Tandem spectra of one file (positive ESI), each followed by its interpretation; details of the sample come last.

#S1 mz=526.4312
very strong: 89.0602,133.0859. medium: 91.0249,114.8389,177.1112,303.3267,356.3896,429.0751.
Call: Ion C27H60NO8+, likely [M+NH4]+ of C27H56O8; structure open. Class: Organooxygen compounds. Eluted at 360 s.
Possible structures for C27H56O8 [M+NH4]+ (probability): CCCCCCCCCCCCCOCCOCCOCCOCCOCCOCCOCCO: 19%; CCCCCCCCCCCC(C)OCCOCCOCCOCCOCCOCCOCCO (in silico): 10%; not listed: 71%
Annotated peaks: 356.3896 C23H50NO+

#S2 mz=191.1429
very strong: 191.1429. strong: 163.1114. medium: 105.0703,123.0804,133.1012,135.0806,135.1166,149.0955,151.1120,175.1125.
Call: Ion formula C13H19O+; adduct and structure open. Eluted at 370 s.
Annotated peaks: 191.1429 precursor; 175.1125 C12H15O+; 163.1114 C11H15O+; 151.1120 C10H15O+; 149.0955 C10H13O+; 135.1166 C10H15+; 135.0806 C9H11O+; 133.1012 C10H13+; 123.0804 C8H11O+; 105.0703 C8H9+

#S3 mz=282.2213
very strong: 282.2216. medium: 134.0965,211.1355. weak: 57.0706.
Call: Ion C20H28N+, likely [M+H]+ of C20H27N; structure open. Class: Benzene and substituted derivatives. Eluted at 373 s.
Possible structures for C20H27N [M+H]+ (probability): DBDPA, CC(C)(C)c1ccc(Nc2ccc(C(C)(C)C)cc2)cc1: 23%; not listed: 77%
Annotated peaks: 282.2216 precursor; 211.1355 C15H17N+•; 134.0965 C9H12N+; 57.0706 C4H9+

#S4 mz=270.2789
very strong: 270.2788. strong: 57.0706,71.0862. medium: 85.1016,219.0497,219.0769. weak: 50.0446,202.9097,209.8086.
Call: Ion formula C17H36NO+; adduct and structure open. Eluted at 376 s.
Annotated peaks: 270.2788 precursor; 85.1016 C6H13+; 71.0862 C5H11+; 57.0706 C4H9+

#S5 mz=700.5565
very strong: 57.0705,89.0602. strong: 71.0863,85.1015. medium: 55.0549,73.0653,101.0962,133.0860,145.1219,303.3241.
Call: Ion C36H78NO11+, likely [M+NH4]+ of C36H74O11; structure open. Class: Organooxygen compounds. Eluted at 377 s.
Possible structures for C36H74O11 [M+NH4]+ (probability): CCCCCCCCCCCCCCCCOCCOCCOCCOCCOCCOCCOCCOCCOCCOCCO: 51%; not listed: 49%
Annotated peaks: 145.1219 C8H17O2+; 133.0860 C6H13O3+; 101.0962 C6H13O+; 89.0602 C4H9O2+; 85.1015 C6H13+; 73.0653 C4H9O+; 71.0863 C5H11+; 57.0705 C4H9+; 55.0549 C4H7+

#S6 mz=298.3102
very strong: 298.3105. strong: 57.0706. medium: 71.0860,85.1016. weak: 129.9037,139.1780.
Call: Ion formula C19H40NO+; adduct and structure open. Eluted at 390 s.
Annotated peaks: 298.3105 precursor; 85.1016 C6H13+; 71.0860 C5H11+; 57.0706 C4H9+

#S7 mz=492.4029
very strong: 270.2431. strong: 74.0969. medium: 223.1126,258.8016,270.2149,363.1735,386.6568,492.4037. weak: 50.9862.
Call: Ion formula C28H55NNaO4+; adduct and structure open. Another ion of the same compound would help confirm this. Eluted at 397 s.
Annotated peaks: 492.4037 precursor; 270.2431 C16H32NO2+; 74.0969 C4H12N+

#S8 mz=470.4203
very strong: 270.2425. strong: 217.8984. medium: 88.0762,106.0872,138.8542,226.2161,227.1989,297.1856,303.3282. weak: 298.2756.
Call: Ion formula C28H56NO4+; adduct and structure open. Eluted at 397 s.
Possible structures for C28H55NO4 [M+H]+ (probability): 2-[dodecanoyl(2-hydroxyethyl)amino]ethyl dodecanoate, CCCCCCCCCCCC(=O)OCCN(CCO)C(=O)CCCCCCCCCCC: 10%; not listed: 90%
Annotated peaks: 298.2756 C18H36NO2+; 270.2425 C16H32NO2+; 226.2161 C14H28NO+; 106.0872 C4H12NO2+; 88.0762 C4H10NO+

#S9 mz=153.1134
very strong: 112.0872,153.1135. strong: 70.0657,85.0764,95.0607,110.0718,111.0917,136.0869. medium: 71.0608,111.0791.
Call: Ion formula C7H13N4+; adduct and structure open. Eluted at 482 s.
Annotated peaks: 153.1135 precursor; 136.0869 C7H10N3+; 112.0872 C5H10N3+; 111.0917 C6H11N2+; 110.0718 C5H8N3+; 95.0607 C5H7N2+; 85.0764 C4H9N2+; 71.0608 C3H7N2+; 70.0657 C4H8N+

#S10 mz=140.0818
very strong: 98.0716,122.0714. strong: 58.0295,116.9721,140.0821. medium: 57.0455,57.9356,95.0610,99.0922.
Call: Ion C6H10N3O+, likely [M+H]+ of C6H9N3O; structure open. Class: Organonitrogen compounds. Eluted at 484 s.
Possible structures for C6H9N3O [M+H]+ (probability): N-(1-methylpyrazol-4-yl)acetamide, CC(=O)Nc1cnn(C)c1: 7%; N-(2-methyl-1H-imidazol-5-yl)acetamide, CC(=O)Nc1cnc(C)[nH]1: 6%; not listed: 87%
Annotated peaks: 140.0821 precursor; 122.0714 C6H8N3+; 98.0716 C4H8N3+; 95.0610 C5H7N2+; 58.0295 C2H4NO+; 57.0455 C2H5N2+

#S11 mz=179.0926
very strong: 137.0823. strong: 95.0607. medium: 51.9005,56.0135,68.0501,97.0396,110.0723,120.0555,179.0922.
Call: Ion C8H11N4O+, likely [M+H]+ of C8H10N4O; structure open. Eluted at 486 s.
Annotated peaks: 179.0922 precursor; 137.0823 C6H9N4+; 120.0555 C6H6N3+; 110.0723 C5H8N3+; 97.0396 C4H5N2O+; 95.0607 C5H7N2+; 68.0501 C4H6N+; 56.0135 C2H2NO+

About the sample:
The study covers: Botrytis cinerea, Bacillus subtilis
Acquired on: Q Exactive HF
Method: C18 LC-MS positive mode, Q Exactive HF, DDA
Study: Botrytis-Bacillus - Interaction
